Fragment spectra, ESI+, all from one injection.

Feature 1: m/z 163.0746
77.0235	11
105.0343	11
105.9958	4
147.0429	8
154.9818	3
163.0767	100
Composition C10H11O2+; not identified further. Possibly formed in the source. RT 2.6 min.
Assigned peaks: 105.0343 C7H5O+; 147.0429 C9H7O2+; 163.0767 precursor

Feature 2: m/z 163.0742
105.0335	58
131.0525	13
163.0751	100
Composition C10H11O2+; not identified further. RT 2.8 min.
Assigned peaks: 105.0335 C7H5O+; 163.0751 precursor

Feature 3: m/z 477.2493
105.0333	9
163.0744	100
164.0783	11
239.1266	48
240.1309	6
Composition C26H37O8+; not identified further. Likely class: Benzene and substituted derivatives. RT 4.0 min.
Candidates for C13H18O4 [2M+H]+, with the chance of each: 1-(2-hydroxypropoxy)propan-2-yl benzoate, CC(O)COCC(C)OC(=O)c1ccccc1: 0.30; 3-(3-hydroxypropoxy)propyl benzoate, O=C(OCCCOCCCO)c1ccccc1: 0.12; 1-(1-hydroxypropan-2-yloxy)propan-2-yl benzoate, CC(CO)OCC(C)OC(=O)c1ccccc1: 0.08; 2-(2-hydroxypropoxy)propyl benzoate, CC(O)COC(C)COC(=O)c1ccccc1: 0.07; something else: 0.43
Assigned peaks: 105.0333 C7H5O+; 163.0744 C10H11O2+; 239.1266 C13H19O4+

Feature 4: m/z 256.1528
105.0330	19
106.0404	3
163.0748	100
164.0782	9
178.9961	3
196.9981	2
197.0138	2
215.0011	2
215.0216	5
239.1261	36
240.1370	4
C13H22NO4+; most likely C13H18O4 as [M+NH4]+. No structure assigned. Likely class: Benzene and substituted derivatives. RT 4.0 min.
Assigned peaks: 105.0330 C7H5O+; 163.0748 C10H11O2+; 239.1261 C13H19O4+

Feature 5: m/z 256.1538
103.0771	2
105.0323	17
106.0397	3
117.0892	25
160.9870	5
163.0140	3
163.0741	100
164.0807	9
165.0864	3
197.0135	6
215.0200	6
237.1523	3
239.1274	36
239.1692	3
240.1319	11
C13H22NO4+; most likely C13H18O4 as [M+NH4]+. No structure assigned. Likely class: Benzene and substituted derivatives. RT 4.1 min.
Candidates for C13H18O4 [M+NH4]+, with the chance of each: 1-(2-hydroxypropoxy)propan-2-yl benzoate, CC(O)COCC(C)OC(=O)c1ccccc1: 0.28; 1-(1-hydroxypropan-2-yloxy)propan-2-yl benzoate, CC(CO)OCC(C)OC(=O)c1ccccc1: 0.09; 2-(2-hydroxypropoxy)propyl benzoate, CC(O)COC(C)COC(=O)c1ccccc1: 0.07; 2-(1-hydroxypropan-2-yloxy)propyl benzoate, CC(CO)OC(C)COC(=O)c1ccccc1: 0.03; something else: 0.53
Assigned peaks: 105.0323 C7H5O+; 117.0892 C6H13O2+; 163.0741 C10H11O2+; 239.1274 C13H19O4+

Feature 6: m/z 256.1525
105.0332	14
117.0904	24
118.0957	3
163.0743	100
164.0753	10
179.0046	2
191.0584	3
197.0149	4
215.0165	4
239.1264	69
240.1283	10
C13H22NO4+; most likely C13H18O4 as [M+NH4]+. No structure assigned. Likely class: Benzene and substituted derivatives. RT 4.1 min.
Assigned peaks: 105.0332 C7H5O+; 117.0904 C6H13O2+; 163.0743 C10H11O2+; 239.1264 C13H19O4+

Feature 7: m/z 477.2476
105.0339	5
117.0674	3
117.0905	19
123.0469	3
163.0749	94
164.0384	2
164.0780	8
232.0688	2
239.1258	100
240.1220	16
Composition C26H37O8+; not identified further. Likely class: Benzene and substituted derivatives. RT 4.1 min.
Assigned peaks: 105.0339 C7H5O+; 117.0905 C6H13O2+; 163.0749 C10H11O2+; 239.1258 C13H19O4+

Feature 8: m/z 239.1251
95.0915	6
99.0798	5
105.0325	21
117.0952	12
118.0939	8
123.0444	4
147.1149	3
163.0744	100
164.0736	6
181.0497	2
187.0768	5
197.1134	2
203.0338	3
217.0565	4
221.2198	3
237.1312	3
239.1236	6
C13H19O4+; most likely C13H18O4 as [M+H]+. No structure assigned. Likely class: Benzene and substituted derivatives. RT 4.5 min.
Candidates for C13H18O4 [M+H]+, with the chance of each: 1-(2-hydroxypropoxy)propan-2-yl benzoate, CC(O)COCC(C)OC(=O)c1ccccc1: 0.30; 3-(3-hydroxypropoxy)propyl benzoate, O=C(OCCCOCCCO)c1ccccc1: 0.12; 2-(2-hydroxypropoxy)propyl benzoate, CC(O)COC(C)COC(=O)c1ccccc1: 0.06; 1-(1-hydroxypropan-2-yloxy)propan-2-yl benzoate, CC(CO)OCC(C)OC(=O)c1ccccc1: 0.06; 2-(1-hydroxypropan-2-yloxy)propyl benzoate, CC(CO)OC(C)COC(=O)c1ccccc1: 0.03; something else: 0.43
Assigned peaks: 99.0798 C6H11O+; 105.0325 C7H5O+; 163.0744 C10H11O2+; 187.0768 C12H11O2+

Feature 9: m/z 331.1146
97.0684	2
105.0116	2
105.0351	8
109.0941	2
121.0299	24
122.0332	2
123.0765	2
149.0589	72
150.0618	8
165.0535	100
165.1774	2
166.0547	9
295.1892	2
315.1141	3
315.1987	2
C18H19O6+; most likely C18H18O6 as [M+H]+. No structure assigned. RT 4.6 min.
Candidates for C18H18O6 [M+H]+, with the chance of each: O=C(OCCOCCOC(=O)c1ccc(O)cc1)c1ccccc1 (in silico): 0.15; O=C(OCCOCCOC(=O)c1ccccc1O)c1ccccc1 (in silico): 0.03; something else: 0.82
Assigned peaks: 105.0351 C7H5O+; 121.0299 C7H5O2+; 149.0589 C9H9O2+; 165.0535 C9H9O3+

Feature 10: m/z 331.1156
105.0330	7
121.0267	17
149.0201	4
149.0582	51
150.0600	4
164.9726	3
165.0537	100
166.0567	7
C18H19O6+; most likely C18H18O6 as [M+H]+. No structure assigned. Likely class: Benzene and substituted derivatives. RT 4.6 min.
Candidates for C18H18O6 [M+H]+, with the chance of each: O=C(OCCOCCOC(=O)c1ccc(O)cc1)c1ccccc1 (in silico): 0.17; O=C(OCCOCCOC(=O)c1ccccc1O)c1ccccc1 (in silico): 0.06; something else: 0.77
Assigned peaks: 105.0330 C7H5O+; 121.0267 C7H5O2+; 149.0582 C9H9O2+; 165.0537 C9H9O3+

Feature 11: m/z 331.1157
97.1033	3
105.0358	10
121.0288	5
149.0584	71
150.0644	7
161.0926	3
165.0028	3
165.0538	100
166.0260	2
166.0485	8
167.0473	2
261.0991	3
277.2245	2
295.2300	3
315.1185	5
C18H19O6+; most likely C18H18O6 as [M+H]+. No structure assigned. Likely class: Benzene and substituted derivatives. RT 4.7 min.
Candidates for C18H18O6 [M+H]+, with the chance of each: O=C(OCCOCCOC(=O)c1ccc(O)cc1)c1ccccc1 (in silico): 0.08; O=C(OCCOCCOC(=O)c1ccccc1O)c1ccccc1 (in silico): 0.05; something else: 0.87
Assigned peaks: 121.0288 C7H5O2+; 149.0584 C9H9O2+; 165.0538 C9H9O3+

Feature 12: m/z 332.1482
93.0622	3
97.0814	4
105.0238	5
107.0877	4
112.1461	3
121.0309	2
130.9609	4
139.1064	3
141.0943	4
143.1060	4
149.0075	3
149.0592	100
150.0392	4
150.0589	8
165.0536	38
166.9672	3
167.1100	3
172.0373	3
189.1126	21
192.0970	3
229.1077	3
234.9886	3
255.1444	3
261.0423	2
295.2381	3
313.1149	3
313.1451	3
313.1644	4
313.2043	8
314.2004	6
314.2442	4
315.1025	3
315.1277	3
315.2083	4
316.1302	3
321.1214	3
Composition C18H22NO5+; not identified further. RT 4.7 min.
Assigned peaks: 149.0592 C9H9O2+; 165.0536 C9H9O3+; 189.1126 C9H17O4+

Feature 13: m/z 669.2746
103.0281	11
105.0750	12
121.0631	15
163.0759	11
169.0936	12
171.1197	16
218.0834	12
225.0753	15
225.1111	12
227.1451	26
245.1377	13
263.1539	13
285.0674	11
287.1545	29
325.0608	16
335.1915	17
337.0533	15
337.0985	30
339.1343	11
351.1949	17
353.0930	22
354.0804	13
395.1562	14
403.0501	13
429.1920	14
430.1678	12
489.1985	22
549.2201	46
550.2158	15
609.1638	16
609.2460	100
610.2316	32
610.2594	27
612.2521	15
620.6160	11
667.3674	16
Ion C36H40F3N2O7+; neutral C36H39F3N2O7, RDBE 17; structure open. RT 4.7 min.
Assigned peaks: 121.0631 C8H9O+; 169.0936 C6H12F3N2+; 171.1197 C10H16FO+; 610.2594 C34H38F2NO7+; 612.2521 C34H37F3NO6+

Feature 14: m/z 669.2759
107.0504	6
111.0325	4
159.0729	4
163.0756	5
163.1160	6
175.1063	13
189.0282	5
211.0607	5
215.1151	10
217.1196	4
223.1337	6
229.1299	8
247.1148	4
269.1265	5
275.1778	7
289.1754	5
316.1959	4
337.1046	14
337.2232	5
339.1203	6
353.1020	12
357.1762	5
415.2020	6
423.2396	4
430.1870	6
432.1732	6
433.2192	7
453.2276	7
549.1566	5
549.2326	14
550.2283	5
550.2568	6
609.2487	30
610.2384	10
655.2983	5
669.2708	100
Formula C36H39F3N2O7 ([M+H]+), rings plus double bonds: 17. No structure assigned. RT 4.8 min.
Assigned peaks: 175.1063 C7H15N2O3+; 337.2232 C16H33O7+; 609.2487 C35H36F3O6+; 610.2384 C34H35F3NO6+; 669.2708 precursor

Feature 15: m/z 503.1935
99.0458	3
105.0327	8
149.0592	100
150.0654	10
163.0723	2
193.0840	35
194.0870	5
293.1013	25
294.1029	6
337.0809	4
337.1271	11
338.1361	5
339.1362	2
C26H31O10+; most likely C26H30O10 as [M+H]+. No structure assigned. Likely class: Benzene and substituted derivatives. RT 5.6 min.
Candidates for C26H30O10 [M+H]+, with the chance of each: O=C(CCC(=O)OCCOCCOC(=O)c1ccccc1)OCCOCCOC(=O)c1ccccc1 (in silico): 0.22; something else: 0.78
Assigned peaks: 105.0327 C7H5O+; 149.0592 C9H9O2+; 193.0840 C11H13O3+; 293.1013 C15H17O6+; 337.1271 C17H21O7+

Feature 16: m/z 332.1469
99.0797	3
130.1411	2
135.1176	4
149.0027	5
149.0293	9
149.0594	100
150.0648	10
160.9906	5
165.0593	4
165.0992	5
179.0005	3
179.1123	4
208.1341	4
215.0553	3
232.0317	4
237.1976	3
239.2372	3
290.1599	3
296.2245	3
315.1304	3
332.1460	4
Composition C18H22NO5+; not identified further. RT 5.8 min.
Assigned peaks: 135.1176 C10H15+; 149.0594 C9H9O2+; 332.1460 precursor

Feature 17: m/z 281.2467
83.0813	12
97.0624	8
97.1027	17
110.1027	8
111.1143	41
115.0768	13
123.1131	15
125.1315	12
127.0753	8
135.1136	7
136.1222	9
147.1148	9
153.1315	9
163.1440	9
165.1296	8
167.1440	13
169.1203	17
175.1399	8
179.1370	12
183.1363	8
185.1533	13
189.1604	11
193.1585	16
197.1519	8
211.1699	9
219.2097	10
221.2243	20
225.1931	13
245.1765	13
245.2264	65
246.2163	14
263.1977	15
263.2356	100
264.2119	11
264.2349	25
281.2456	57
Composition C18H33O2+; not identified further. Likely class: Fatty Acyls. RT 6.0 min.
Assigned peaks: 97.1027 C7H13+; 115.0768 C6H11O2+; 125.1315 C9H17+; 127.0753 C7H11O2+; 167.1440 C11H19O+; 169.1203 C10H17O2+; 183.1363 C11H19O2+; 185.1533 C11H21O2+; 193.1585 C13H21O+; 197.1519 C12H21O2+; 211.1699 C13H23O2+; 219.2097 C16H27+; 221.2243 C16H29+; 245.2264 C18H29+; 263.2356 C18H31O+; 281.2456 precursor

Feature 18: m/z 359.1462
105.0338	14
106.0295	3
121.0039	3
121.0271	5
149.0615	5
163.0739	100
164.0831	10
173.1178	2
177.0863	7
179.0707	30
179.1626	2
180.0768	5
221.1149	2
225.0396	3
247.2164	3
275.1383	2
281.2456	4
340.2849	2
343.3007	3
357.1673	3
C20H23O6+; most likely C20H22O6 as [M+H]+. No structure assigned. Likely class: Benzene and substituted derivatives. RT 6.2 min.
Assigned peaks: 105.0338 C7H5O+; 121.0271 C7H5O2+; 149.0615 C9H9O2+; 163.0739 C10H11O2+; 179.0707 C10H11O3+

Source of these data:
Source given for the study: environmental samples
Acquired on: maXis
Setting: temperate forest facility
Material: soil swab near human cadaver
Treatment: cadaver decomposition
Method: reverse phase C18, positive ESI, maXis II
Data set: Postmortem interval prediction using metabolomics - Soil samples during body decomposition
